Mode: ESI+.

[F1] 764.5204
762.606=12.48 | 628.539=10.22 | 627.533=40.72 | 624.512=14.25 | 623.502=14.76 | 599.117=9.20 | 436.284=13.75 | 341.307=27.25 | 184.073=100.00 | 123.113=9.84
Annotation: Tentative composition C43H75NO8P+. Class: Glycerophospholipids. Eluted at 724 s.
Fragment ions: 627.533 C41H71O4+; 624.512 C37H71NO4P+; 623.502 C41H67O4+; 436.284 C21H43NO6P+

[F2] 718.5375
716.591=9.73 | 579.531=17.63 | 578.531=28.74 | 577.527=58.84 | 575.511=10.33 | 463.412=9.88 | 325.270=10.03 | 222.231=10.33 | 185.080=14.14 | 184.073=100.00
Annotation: Fragments are those of a phosphatidylcholine. Mass fits PC 31:1, C39H76NO8P, as [M+H]+. Only the total of carbons and double bonds is known. Eluted at 760 s.
Fragment ions: 463.412 C30H55O3+; 185.080 C9H13O4+

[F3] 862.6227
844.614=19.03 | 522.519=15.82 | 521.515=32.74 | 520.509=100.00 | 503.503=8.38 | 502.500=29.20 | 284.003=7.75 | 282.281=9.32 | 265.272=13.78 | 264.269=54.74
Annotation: Level 3: C46H87NO13 | [M+H]+ | Hex2Cer 18:1;O2/16:0 or isomer. Double-bond positions are not determined. (dihexosylceramide). Eluted at 637 s.
Fragment ions: 844.614 C46H86NO12+ (H2O lost); 520.509 C34H66NO2+; 502.500 C34H64NO+; 264.269 C18H34N+

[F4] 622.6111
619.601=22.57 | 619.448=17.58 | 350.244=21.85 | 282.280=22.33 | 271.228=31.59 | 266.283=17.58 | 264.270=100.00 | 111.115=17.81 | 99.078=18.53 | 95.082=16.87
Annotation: ceramide; Cer 18:1;O2/22:0; C40H79NO3; [M+H]+. Eluted at 738 s.
Fragment ions: 282.280 C18H36NO+; 271.228 C16H31O3+; 266.283 C18H36N+

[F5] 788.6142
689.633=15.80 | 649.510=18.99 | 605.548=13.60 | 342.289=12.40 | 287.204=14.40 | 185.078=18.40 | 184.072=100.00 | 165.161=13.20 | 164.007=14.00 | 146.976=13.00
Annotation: phosphatidylcholine; PC 36:1; C44H86NO8P; [M+H]+. Eluted at 776 s.
Fragment ions: 605.548 C39H73O4+

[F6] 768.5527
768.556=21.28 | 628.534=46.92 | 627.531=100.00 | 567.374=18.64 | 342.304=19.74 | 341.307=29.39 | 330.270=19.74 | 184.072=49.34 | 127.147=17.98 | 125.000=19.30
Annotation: Composition C43H79NO8P+; not identified further. Class: Glycerophospholipids. Eluted at 754 s.
Fragment ions: 768.556 C43H79NO8P+ precursor; 627.531 C41H71O4+; 125.000 C2H6O4P+

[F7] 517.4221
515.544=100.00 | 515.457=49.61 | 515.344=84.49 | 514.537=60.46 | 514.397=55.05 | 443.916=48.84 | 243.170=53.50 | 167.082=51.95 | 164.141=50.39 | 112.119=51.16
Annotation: Unknown. Eluted at 702 s.

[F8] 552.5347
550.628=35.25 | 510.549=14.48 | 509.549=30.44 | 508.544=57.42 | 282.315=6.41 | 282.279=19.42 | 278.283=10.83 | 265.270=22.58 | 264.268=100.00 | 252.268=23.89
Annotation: Lipid: Cer 18:1;O2/17:0 (C35H69NO3, [M+H]+). Eluted at 636 s.
Fragment ions: 508.544 C34H70NO+ (CO2 lost); 282.315 C19H40N+; 282.279 C18H36NO+; 278.283 C19H36N+; 264.268 C18H34N+; 252.268 C17H34N+

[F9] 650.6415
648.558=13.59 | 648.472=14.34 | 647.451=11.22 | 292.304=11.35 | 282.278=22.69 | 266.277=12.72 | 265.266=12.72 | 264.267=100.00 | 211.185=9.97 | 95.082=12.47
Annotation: Cer 18:1;O2/24:0, C42H83NO3, [M+H]+; ceramide by its class-specific fragments. Eluted at 732 s.
Fragment ions: 282.278 C18H36NO+; 264.267 C18H34N+

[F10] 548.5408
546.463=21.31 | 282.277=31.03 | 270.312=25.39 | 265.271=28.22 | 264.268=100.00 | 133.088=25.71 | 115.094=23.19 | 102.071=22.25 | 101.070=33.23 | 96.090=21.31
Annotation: Fragments are those of a ceramide. Mass fits Cer 18:1;O2/18:0, C36H71NO3, as [M+H-H2O]+. Eluted at 726 s.
Fragment ions: 264.268 C18H34N+

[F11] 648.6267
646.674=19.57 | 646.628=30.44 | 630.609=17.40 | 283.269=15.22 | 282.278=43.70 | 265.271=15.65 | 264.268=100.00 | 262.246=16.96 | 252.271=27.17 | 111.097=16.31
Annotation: Head-group and chain ions give ceramide: Cer 18:1;O2/24:1, C42H81NO3, [M+H]+. Eluted at 669 s.
Fragment ions: 282.278 C18H36NO+; 264.268 C18H34N+

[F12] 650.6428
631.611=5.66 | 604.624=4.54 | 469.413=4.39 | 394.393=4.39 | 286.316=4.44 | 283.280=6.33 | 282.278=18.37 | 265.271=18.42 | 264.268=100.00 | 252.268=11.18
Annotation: ceramide; Cer 18:1;O2/24:0; C42H83NO3; [M+H]+. Double-bond positions are not determined. Eluted at 569 s.
Fragment ions: 282.278 C18H36NO+; 264.268 C18H34N+; 252.268 C17H34N+

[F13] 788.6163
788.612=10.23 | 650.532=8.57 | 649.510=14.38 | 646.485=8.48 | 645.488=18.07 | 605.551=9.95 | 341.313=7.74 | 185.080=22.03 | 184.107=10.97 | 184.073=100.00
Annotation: PC 36:1, C44H86NO8P, [M+H]+; phosphatidylcholine by its class-specific fragments. Eluted at 726 s.
Fragment ions: 788.612 C44H87NO8P+ precursor; 645.488 C36H70O7P+; 605.551 C39H73O4+; 185.080 C9H13O4+

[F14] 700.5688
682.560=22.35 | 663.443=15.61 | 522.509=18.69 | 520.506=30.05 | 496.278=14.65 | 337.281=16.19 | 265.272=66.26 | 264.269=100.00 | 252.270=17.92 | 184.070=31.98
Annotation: Fragments are those of a hexosylceramide. Mass fits HexCer 18:1;O2/16:0, C40H77NO8, as [M+H]+. Eluted at 670 s.
Fragment ions: 682.560 C40H76NO7+ (H2O lost); 520.506 C34H66NO2+; 264.269 C18H34N+; 252.270 C17H34N+

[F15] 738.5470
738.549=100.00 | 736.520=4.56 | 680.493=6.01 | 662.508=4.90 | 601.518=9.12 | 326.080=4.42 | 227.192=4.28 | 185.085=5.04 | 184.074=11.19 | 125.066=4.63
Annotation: Lipid: PC O-34:5 (C42H76NO7P, [M+H]+). Eluted at 653 s.
Fragment ions: 738.549 C42H77NO7P+ precursor; 662.508 C36H73NO7P+ (C6H4 lost); 601.518 C39H69O4+

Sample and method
Study organism: Pseudomonas aeruginosa group
Acquired on: maXis
Setting: pH 5.5
Material: sputum culture in artificial CF medium
Health: cystic fibrosis
Title: WinCF pH Experiments
Accession: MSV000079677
